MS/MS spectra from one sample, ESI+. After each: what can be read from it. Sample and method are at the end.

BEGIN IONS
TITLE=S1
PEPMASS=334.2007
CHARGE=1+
107.0490 5 C7H7O+
113.0596 31 C6H9O2+
135.0803 100 C9H11O+
143.0701 4 C7H11O3+
179.1065 78 C11H15O2+
223.1328 3
END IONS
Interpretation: Composition C19H28NO4+; not identified further. Likely class: Benzene and substituted derivatives. Estimated probability 1.00. Elutes at 223 s.

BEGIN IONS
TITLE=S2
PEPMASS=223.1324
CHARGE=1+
89.0595 2
95.0489 2
107.0489 15 C7H7O+
135.0800 100 C9H11O+ (C4H8O2 lost)
161.0958 2
223.1325 14 C13H19O3+ precursor
END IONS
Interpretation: Composition C13H19O3+; not identified further. Estimated probability 1.00. Elutes at 224 s.

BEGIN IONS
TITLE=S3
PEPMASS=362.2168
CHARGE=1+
99.0803 37 C6H11O+
113.0596 100 C6H9O2+
127.0390 2
127.0752 29 C7H11O2+
135.0803 2
136.0836 1
153.0910 2
171.1014 41 C9H15O3+
179.1064 2
180.1100 2
224.1360 1
239.1275 5
END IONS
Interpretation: Ion C17H32NO7+, likely [M+NH4]+ of C17H28O7; structure open. Estimated probability 0.99. Elutes at 225 s.

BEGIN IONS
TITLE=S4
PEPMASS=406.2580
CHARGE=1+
87.0439 3
89.0598 3
107.0491 4 C7H7O+
113.0596 47 C6H9O2+
114.0629 9
125.0960 5 C8H13O+
127.0752 4
135.0803 100 C9H11O+
136.0837 6
161.0808 3
191.1060 3
209.1170 3
223.1330 4 C13H19O3+
224.1363 7
255.0649 6
256.0682 16
267.1378 10
371.1757 3
END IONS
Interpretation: Ion C23H36NO5+, likely [M+NH4]+ of C23H32O5; structure open. Likely class: Benzene and substituted derivatives. Estimated probability 0.93. Elutes at 226 s.
Candidates for C23H32O5 [M+NH4]+, with the chance of each: CCC(O)COc1ccc(C(C)(C)c2ccc(OCC(O)COC)cc2)cc1 0.10; COCC(O)COc1ccc(C(C)(C)c2ccc(OCC(C)CO)cc2)cc1 0.06; none of these 0.84

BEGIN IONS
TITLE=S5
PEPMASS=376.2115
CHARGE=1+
107.0489 2
113.0596 50
135.0802 34 C9H11O+
161.0958 1 C11H13O+
173.0959 26 C12H13O+
191.1064 100 C12H15O2+
209.1171 64 C12H17O3+
341.1746 3
376.2114 3 C21H30NO5+ precursor
END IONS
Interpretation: Tentative: Bisphenol A (2,3-dihydroxypropyl) glycidyl ether (C21H26O5, [M+NH4]+), CC(C)(c1ccc(OCC(O)CO)cc1)c1ccc(OCC2CO2)cc1, or a close isomer. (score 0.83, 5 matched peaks). Elutes at 227 s.

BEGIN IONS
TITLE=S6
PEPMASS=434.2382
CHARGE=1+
81.0699 8 C6H9+
107.0490 4 C7H7O+
109.0647 9 C7H9O+
113.0595 100 C6H9O2+
127.0752 37 C7H11O2+
133.0646 8 C9H9O+
143.0701 12 C7H11O3+
145.0647 4
171.1014 19 C9H15O3+
175.0752 4
181.0857 10 C10H13O3+
185.0957 4
199.0962 47 C10H15O4+
213.0907 2
221.1170 2
243.1224 27 C12H19O5+
249.1118 4
399.2016 11 C20H31O8+ (H2O + NH3 lost)
END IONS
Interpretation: Ion C20H36NO9+, likely [M+NH4]+ of C20H32O9; structure open. Estimated probability 0.92. Elutes at 228 s.

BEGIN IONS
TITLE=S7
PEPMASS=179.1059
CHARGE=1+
95.0490 2
107.0490 19 C7H7O+ (C4H8O lost)
135.0803 100 C9H11O+ (C2H4O lost)
179.1064 29 C11H15O2+ precursor
END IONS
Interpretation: Composition C11H15O2+; not identified further. Estimated probability 0.99. Elutes at 229 s.
Candidates for C11H14O2 [M+H]+, with the chance of each: 3-(4-hydroxyphenyl)-3-methylbutanal, CC(C)(CC=O)c1ccc(O)cc1 0.21; 2,4,4-trimethyl-1,3-benzodioxine, CC1Oc2ccccc2C(C)(C)O1 0.03; none of these 0.76

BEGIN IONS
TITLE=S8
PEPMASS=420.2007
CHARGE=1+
107.0491 1
113.0596 5 C6H9O2+
117.0695 1
135.0802 13 C9H11O+
145.0646 3
145.1009 2
155.0853 1
173.0959 16 C12H13O+
209.1171 4
235.0963 100 C13H15O4+
335.0275 2
351.0230 1
353.0388 2
367.0179 9
379.0177 3
383.0133 1
385.0286 2
397.0298 2
END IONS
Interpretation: Ion C22H30NO7+, likely [M+NH4]+ of C22H26O7; structure open. Likely class: Benzene and substituted derivatives. Estimated probability 0.96. Elutes at 229 s.
Candidates for C22H26O7 [M+NH4]+, with the chance of each: CC(C)(c1ccc(OCC(O)CO)cc1)c1ccc(OCC2COC(=O)O2)cc1 (in silico) 0.21; none of these 0.79

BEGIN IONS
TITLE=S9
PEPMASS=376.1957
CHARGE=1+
107.0490 1
113.0596 100 C6H9O2+
114.0630 2
127.0749 2
135.0802 13 C9H11O+
171.1017 1
173.0958 7 C12H13O+
185.0807 1
191.1064 19 C12H15O2+
209.1170 12 C12H17O3+
279.0932 1
END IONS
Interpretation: Formula only (level 4): C17H26O8, [M+NH4]+. Elutes at 230 s.

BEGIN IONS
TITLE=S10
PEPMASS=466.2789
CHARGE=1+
89.0596 7
107.0490 4
133.0857 6
135.0802 64 C9H11O+
161.0959 4 C11H13O+
179.1064 40 C11H15O2+
223.1327 100 C13H19O3+
267.1585 20 C15H23O4+
311.1845 2
END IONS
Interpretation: Ion C25H40NO7+, likely [M+NH4]+ of C25H36O7; structure open. Likely class: Benzene and substituted derivatives. Estimated probability 0.99. Elutes at 231 s.
Candidates for C25H36O7 [M+NH4]+, with the chance of each: CC(C)(c1ccc(OCCOCCO)cc1)c1ccc(OCCOCCOCCO)cc1 (in silico) 0.21; none of these 0.79

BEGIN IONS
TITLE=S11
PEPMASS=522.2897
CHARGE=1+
81.0698 2
89.0595 4
109.0646 3
113.0594 100 C6H9O2+
127.0750 3
133.0856 4
137.0594 2
153.0907 5 C9H13O2+
181.0855 26 C10H13O3+
199.0960 11 C10H15O4+
243.1222 3
287.1480 27 C14H23O6+
331.1742 8 C16H27O7+
399.2005 5
END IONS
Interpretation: Ion C24H44NO11+, likely [M+NH4]+ of C24H40O11; structure open. Likely class: Carboxylic acids and derivatives. Estimated probability 0.87. Elutes at 232 s.

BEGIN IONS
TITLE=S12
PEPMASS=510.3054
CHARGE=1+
84.0808 3
89.0596 22
107.0489 4
110.0962 2
121.0646 2
133.0648 2
133.0857 23
135.0802 68 C9H11O+
143.0699 2
161.0959 11 C11H13O+
177.1118 1
179.1064 13 C11H15O2+
205.1219 3
223.1326 100 C13H19O3+
267.1585 80 C15H23O4+
311.1844 14 C17H27O5+
END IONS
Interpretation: Ion C27H44NO8+, likely [M+NH4]+ of C27H40O8; structure open. Likely class: Benzene and substituted derivatives. Estimated probability 0.98. Elutes at 233 s.
Candidates for C27H40O8 [M+NH4]+, with the chance of each: CC(C)(c1ccc(OCCOCCOCCO)cc1)c1ccc(OCCOCCOCCO)cc1 0.25; CC(C)(c1ccc(OCCOCCO)cc1)c1ccc(OCCOCCOCCOCCO)cc1 (in silico) 0.08; CCC(c1ccc(OCCOCCOCCO)cc1)c1ccc(OCCOCCOCCO)cc1 0.04; none of these 0.63

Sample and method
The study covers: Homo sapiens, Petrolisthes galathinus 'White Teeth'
Instrument: Q Exactive
Extract: methanol-water (1:1)
Method: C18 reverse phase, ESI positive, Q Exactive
Title: phase2 1000 teeth
